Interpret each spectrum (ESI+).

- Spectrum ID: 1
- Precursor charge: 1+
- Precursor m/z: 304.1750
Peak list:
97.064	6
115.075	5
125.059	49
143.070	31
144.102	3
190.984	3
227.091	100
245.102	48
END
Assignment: The ion is C14H26NO6+. RT 3.8 min.

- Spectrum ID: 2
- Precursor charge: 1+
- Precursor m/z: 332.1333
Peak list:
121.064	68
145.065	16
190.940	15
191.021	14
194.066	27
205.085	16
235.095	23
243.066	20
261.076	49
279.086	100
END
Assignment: The ion is C14H22NO8+. Class: Organooxygen compounds. RT 2.7 min.

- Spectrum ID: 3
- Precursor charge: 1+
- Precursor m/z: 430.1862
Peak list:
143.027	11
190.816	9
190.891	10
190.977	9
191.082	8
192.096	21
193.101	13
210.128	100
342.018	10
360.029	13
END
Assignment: Unknown. RT 3.7 min.

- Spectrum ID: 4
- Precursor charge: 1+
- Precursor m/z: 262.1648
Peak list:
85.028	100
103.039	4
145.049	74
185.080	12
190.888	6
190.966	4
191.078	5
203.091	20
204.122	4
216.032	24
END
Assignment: Level 3: CAR 5:0;O | C12H23NO5 | [M+H]+. RT 1.6 min.

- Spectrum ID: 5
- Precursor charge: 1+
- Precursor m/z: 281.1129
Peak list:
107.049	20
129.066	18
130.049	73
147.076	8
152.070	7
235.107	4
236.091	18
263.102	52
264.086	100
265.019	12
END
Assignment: Ion C13H17N2O5+, likely [M+H]+ of C13H16N2O5; structure open. Class: Carboxylic acids and derivatives. RT 2.8 min.

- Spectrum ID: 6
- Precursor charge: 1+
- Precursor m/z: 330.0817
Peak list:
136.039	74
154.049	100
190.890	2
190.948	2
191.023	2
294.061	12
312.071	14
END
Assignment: Ion C13H16NO9+, likely [M+H]+ of C13H15NO9; structure open. Class: Organooxygen compounds. RT 3.6 min.

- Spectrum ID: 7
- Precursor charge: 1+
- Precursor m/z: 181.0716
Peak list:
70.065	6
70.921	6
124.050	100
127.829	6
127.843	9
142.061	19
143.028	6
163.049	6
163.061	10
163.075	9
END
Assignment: Ion C7H9N4O2+, likely [M+H]+ of C7H8N4O2; structure open. RT 2.5 min.
Chance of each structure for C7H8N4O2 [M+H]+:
- Theophylline, Cn1c(=O)c2[nH]cnc2n(C)c1=O, p=0.44
- Paraxanthine, Cn1c(O)nc2ncn(C)c2c1=O, p=0.15
- 1,9-dimethyl-7H-purine-6,8-dione, Cn1cnc2c([nH]c(=O)n2C)c1=O, p=0.07
- something else, p=0.34

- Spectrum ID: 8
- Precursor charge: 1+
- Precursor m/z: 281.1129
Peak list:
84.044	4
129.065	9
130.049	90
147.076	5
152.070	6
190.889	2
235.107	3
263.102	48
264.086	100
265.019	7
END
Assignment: Ion C13H17N2O5+, likely [M+H]+ of C13H16N2O5; structure open. Class: Carboxylic acids and derivatives. RT 3.6 min.

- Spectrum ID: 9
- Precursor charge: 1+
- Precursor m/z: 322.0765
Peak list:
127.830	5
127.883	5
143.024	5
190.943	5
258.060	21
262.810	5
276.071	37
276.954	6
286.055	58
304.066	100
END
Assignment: Ion C11H16NO10+, likely [M+H]+ of C11H15NO10; structure open. Class: Carboxylic acids and derivatives. RT 1.3 min.

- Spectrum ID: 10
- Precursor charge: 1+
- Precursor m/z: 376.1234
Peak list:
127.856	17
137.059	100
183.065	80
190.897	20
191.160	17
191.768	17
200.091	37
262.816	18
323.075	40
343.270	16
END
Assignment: The ion is C15H22NO10+. Class: Organooxygen compounds. RT 3.9 min.

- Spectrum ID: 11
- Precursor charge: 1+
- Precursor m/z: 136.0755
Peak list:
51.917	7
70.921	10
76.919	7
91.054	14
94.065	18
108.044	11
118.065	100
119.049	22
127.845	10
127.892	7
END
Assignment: The ion is C8H10NO+. RT 2.1 min.

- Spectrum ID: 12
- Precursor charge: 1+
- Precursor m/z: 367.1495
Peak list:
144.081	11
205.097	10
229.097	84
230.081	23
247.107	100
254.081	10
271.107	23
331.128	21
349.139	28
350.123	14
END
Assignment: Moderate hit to Tryptophan 2-C-mannoside, NC(Cc1c(C2OC(CO)C(O)C(O)C2O)[nH]c2ccccc12)C(=O)O; C17H22N2O7 as [M+H]+. The formula is firmer than the structure. Class: Organoheterocyclic compounds > Indoles and derivatives. RT 2.0 min.

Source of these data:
Organism or sample type: Homo sapiens
Mass spectrometer: LTQ Orbitrap
Study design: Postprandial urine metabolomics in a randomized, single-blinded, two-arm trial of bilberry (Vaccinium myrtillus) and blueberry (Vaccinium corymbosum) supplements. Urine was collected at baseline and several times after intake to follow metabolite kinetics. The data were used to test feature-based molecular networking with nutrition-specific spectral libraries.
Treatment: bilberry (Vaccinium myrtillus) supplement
Method: positive ionization, DDA, LTQ Orbitrap
Material: urine
Time: 60 min
Dataset: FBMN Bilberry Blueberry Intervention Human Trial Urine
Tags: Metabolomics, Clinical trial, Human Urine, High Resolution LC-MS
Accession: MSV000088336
